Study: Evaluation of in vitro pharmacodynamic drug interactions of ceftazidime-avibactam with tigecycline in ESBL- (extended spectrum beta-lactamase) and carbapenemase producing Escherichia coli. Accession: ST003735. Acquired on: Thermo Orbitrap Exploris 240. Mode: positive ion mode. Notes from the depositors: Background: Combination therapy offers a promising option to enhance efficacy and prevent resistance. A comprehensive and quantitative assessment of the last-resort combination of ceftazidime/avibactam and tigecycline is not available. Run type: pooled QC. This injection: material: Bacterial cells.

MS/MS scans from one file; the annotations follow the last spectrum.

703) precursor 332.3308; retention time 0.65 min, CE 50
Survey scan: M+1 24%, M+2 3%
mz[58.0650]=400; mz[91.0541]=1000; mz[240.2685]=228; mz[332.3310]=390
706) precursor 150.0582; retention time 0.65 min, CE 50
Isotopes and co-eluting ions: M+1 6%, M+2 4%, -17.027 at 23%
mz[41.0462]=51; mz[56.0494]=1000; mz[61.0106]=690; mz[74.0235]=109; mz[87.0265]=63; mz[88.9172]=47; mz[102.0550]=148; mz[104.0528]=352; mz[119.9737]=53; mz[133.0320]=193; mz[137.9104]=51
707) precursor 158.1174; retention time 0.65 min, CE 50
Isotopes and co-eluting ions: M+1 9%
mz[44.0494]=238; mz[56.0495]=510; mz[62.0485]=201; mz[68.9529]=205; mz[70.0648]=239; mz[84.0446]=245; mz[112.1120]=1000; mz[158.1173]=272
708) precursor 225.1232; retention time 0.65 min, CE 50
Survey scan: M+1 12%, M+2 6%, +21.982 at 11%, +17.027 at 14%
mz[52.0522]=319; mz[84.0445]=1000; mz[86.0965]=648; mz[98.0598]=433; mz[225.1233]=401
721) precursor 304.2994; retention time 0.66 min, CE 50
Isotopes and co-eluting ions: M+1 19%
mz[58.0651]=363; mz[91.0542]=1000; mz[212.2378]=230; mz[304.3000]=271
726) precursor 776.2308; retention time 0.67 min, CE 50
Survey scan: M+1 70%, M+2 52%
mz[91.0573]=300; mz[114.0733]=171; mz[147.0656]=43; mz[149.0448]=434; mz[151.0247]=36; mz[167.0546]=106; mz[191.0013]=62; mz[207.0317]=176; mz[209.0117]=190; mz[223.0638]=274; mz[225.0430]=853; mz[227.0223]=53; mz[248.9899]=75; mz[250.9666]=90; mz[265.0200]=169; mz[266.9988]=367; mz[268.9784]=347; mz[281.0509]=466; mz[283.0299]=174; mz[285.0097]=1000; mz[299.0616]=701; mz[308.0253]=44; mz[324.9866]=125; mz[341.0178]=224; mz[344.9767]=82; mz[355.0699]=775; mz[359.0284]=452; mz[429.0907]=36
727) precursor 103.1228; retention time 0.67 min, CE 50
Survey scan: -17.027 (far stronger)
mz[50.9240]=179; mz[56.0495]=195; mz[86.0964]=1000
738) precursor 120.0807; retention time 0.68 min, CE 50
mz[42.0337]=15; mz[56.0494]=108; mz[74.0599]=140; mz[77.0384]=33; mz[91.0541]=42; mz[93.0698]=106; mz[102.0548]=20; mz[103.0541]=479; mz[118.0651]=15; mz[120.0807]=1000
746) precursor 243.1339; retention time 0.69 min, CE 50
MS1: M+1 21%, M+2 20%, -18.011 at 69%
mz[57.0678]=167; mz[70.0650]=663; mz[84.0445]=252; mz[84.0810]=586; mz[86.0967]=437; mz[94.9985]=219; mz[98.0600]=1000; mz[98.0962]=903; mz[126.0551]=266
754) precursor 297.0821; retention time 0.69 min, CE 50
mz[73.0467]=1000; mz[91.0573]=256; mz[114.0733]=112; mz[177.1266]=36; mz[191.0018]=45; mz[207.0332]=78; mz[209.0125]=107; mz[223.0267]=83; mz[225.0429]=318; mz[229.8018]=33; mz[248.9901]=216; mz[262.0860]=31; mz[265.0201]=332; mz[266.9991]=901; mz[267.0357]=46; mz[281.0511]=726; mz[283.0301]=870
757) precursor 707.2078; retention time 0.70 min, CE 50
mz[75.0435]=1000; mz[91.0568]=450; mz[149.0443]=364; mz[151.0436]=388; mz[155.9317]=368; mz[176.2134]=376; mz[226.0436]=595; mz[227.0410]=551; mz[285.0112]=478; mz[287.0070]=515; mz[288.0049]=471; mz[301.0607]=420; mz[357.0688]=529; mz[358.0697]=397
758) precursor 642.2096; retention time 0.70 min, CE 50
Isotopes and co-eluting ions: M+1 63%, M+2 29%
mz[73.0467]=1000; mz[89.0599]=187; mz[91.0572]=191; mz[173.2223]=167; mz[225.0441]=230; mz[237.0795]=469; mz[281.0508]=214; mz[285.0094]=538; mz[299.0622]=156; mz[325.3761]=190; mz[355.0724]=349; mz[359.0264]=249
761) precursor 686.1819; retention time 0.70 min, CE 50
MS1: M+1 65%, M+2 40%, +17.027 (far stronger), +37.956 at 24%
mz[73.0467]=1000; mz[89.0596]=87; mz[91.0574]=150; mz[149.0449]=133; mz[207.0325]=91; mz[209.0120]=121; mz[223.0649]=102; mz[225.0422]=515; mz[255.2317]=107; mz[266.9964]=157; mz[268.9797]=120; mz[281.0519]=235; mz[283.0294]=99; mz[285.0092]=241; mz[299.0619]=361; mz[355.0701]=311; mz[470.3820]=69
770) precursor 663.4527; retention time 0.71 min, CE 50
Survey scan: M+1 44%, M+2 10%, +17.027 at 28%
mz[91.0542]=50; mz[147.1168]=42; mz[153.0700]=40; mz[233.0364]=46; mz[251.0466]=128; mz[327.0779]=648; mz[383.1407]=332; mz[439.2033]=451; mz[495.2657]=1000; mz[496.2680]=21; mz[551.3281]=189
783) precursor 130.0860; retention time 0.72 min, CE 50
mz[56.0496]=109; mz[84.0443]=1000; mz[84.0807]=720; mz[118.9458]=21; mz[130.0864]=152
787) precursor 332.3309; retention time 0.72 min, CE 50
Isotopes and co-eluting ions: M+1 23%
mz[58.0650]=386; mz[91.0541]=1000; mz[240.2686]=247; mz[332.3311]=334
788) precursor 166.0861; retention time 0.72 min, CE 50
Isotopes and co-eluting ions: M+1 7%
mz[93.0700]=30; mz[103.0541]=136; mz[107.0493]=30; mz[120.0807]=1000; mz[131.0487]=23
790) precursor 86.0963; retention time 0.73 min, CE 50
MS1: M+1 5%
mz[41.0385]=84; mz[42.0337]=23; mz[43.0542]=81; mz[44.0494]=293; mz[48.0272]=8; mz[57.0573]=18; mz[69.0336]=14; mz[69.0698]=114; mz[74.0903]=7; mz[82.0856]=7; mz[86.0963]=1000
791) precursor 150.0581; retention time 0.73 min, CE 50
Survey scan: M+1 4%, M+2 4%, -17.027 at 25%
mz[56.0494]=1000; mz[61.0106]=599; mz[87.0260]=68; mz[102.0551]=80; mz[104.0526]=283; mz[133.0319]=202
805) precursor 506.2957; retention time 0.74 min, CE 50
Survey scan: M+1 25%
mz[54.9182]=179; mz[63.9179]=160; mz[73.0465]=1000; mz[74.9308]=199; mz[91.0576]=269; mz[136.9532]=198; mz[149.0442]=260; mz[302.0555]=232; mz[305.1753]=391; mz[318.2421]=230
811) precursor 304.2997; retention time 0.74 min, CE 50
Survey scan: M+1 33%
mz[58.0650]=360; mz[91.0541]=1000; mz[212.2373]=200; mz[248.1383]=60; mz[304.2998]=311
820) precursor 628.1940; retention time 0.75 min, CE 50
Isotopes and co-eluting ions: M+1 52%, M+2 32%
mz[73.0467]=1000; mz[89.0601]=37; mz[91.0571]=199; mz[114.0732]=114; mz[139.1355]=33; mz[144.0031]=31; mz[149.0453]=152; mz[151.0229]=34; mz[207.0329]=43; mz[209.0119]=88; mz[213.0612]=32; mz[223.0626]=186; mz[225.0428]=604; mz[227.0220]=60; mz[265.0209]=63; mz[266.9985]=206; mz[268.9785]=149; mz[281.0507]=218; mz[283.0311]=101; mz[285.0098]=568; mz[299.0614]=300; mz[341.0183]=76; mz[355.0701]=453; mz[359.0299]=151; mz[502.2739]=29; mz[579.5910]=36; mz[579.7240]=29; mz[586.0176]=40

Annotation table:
703 (332.3308): [M]+ of C23H42N: Benzyl-dimethyl-tetradecylammonium, CCCCCCCCCCCCCC[N+](C)(C)Cc1ccccc1, or an isomer much like it.
Fragment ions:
58.0650 = C3H8N+
91.0541 = C7H7+
240.2685 = C16H34N+
332.3310 = precursor
Ranked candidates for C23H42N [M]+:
Benzyl-dimethyl-tetradecylammonium, CCCCCCCCCCCCCC[N+](C)(C)Cc1ccccc1: 97%
not listed: 3%
706 (150.0582): Level 2: Methionine | C5H11NO2S | [M+H]+ | CSCCC(N)C(=O)O.
Fragment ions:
56.0494 = C3H6N+
61.0106 = C2H5S+
74.0235 = C2H4NO2+
87.0265 = C4H7S+
102.0550 = C4H8NO2+
104.0528 = C4H10NS+
133.0320 = C5H9O2S+
707 (158.1174): Ion C8H16NO2+, likely [M+H]+ of C8H15NO2; structure open.
Fragment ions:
44.0494 = C2H6N+
56.0495 = C3H6N+
70.0648 = C4H8N+
84.0446 = C4H6NO+
112.1120 = C7H14N+
158.1173 = precursor
Ranked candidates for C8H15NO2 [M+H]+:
2-(ethenylamino)-4-methylpentanoic acid, C=CNC(CC(C)C)C(=O)O: 15%
2-methyl-4-(2-methylpropyl)-1,3-oxazolidin-5-one, CC(C)CC1NC(C)OC1=O: 9%
2-(pentylideneamino)propanoic acid, CCCCC=NC(C)C(=O)O: 6%
C=CNC(C(=O)O)C(C)CC (in silico): 5%
not listed: 65%
708 (225.1232): Ion formula C11H17N2O3+; adduct and structure open.
Fragment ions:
84.0445 = C4H6NO+
86.0965 = C5H12N+
98.0598 = C5H8NO+
225.1233 = precursor
Ranked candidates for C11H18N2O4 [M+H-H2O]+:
Pyroglutamylleucine, CC(C)CC(NC(=O)C1CCC(=O)N1)C(=O)O: 15%
not listed: 85%
721 (304.2994): [M]+ of C21H38N: Benzododecinium, CCCCCCCCCCCC[N+](C)(C)Cc1ccccc1, or an isomer much like it. Likely class: Benzene and substituted derivatives.
Fragment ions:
58.0651 = C3H8N+
91.0542 = C7H7+
212.2378 = C14H30N+
304.3000 = precursor
Ranked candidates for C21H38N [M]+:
Benzododecinium, CCCCCCCCCCCC[N+](C)(C)Cc1ccccc1: 97%
not listed: 3%
726 (776.2308): No confident match or formula.
727 (103.1228): Ion C5H15N2+, likely [M+H]+ of C5H14N2; structure open. (p = 0.96).
Fragment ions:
56.0495 = C3H6N+
86.0964 = C5H12N+
Ranked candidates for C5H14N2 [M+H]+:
Cadaverine, NCCCCCN: 37%
N-Isopropylethylenediamine, CC(C)NCCN: 6%
Dimethylaminopropylamine, CN(C)CCCN: 6%
not listed: 51%
738 (120.0807): Ion formula C8H10N+; adduct and structure open. May be an in-source fragment. (p = 1.00).
Fragment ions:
56.0494 = C3H6N+
77.0384 = C6H5+
91.0541 = C7H7+
93.0698 = C7H9+
103.0541 = C8H7+
120.0807 = precursor
746 (243.1339): Ion formula C11H19N2O4+; adduct and structure open.
Fragment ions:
70.0650 = C4H8N+
84.0445 = C4H6NO+
84.0810 = C5H10N+
86.0967 = C5H12N+
98.0600 = C5H8NO+
98.0962 = C6H12N+
126.0551 = C6H8NO2+
754 (297.0821): Unknown.
757 (707.2078): Not annotated.
758 (642.2096): No confident match or formula.
761 (686.1819): No confident match or formula.
770 (663.4527): Unassigned.
783 (130.0860): Ion formula C6H12NO2+; adduct and structure open. May be an in-source fragment. (p = 1.00).
Fragment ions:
56.0496 = C3H6N+
84.0443 = C4H6NO+
84.0807 = C5H10N+
130.0864 = precursor
787 (332.3309): [M]+ of C23H42N: Benzyl-dimethyl-tetradecylammonium, CCCCCCCCCCCCCC[N+](C)(C)Cc1ccccc1, or an isomer much like it.
Fragment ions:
58.0650 = C3H8N+
91.0541 = C7H7+
240.2686 = C16H34N+
332.3311 = precursor
Ranked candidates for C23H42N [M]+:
Benzyl-dimethyl-tetradecylammonium, CCCCCCCCCCCCCC[N+](C)(C)Cc1ccccc1: 97%
not listed: 3%
788 (166.0861): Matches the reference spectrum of Phenylalanine. Formula C9H11NO2, ion [M+H]+, structure C(N)(Cc1ccccc1)C(=O)O.
Fragment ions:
93.0700 = C7H9+
103.0541 = C8H7+
107.0493 = C7H7O+
120.0807 = C8H10N+
131.0487 = C9H7O+
790 (86.0963): Ion formula C5H12N+; adduct and structure open. May be an in-source fragment.
Fragment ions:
41.0385 = C3H5+
42.0337 = C2H4N+
43.0542 = C3H7+
44.0494 = C2H6N+
69.0698 = C5H9+
86.0963 = precursor
791 (150.0581): Methionine, C5H11NO2S, [M+H]+, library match (level 2). SMILES CSCCC(N)C(=O)O.
Fragment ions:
56.0494 = C3H6N+
61.0106 = C2H5S+
102.0551 = C4H8NO2+
104.0526 = C4H10NS+
133.0319 = C5H9O2S+
805 (506.2957): Not annotated.
811 (304.2997): Ion formula C21H38N+; adduct and structure open.
Fragment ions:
58.0650 = C3H8N+
91.0541 = C7H7+
212.2373 = C14H30N+
304.2998 = precursor
820 (628.1940): No annotation.
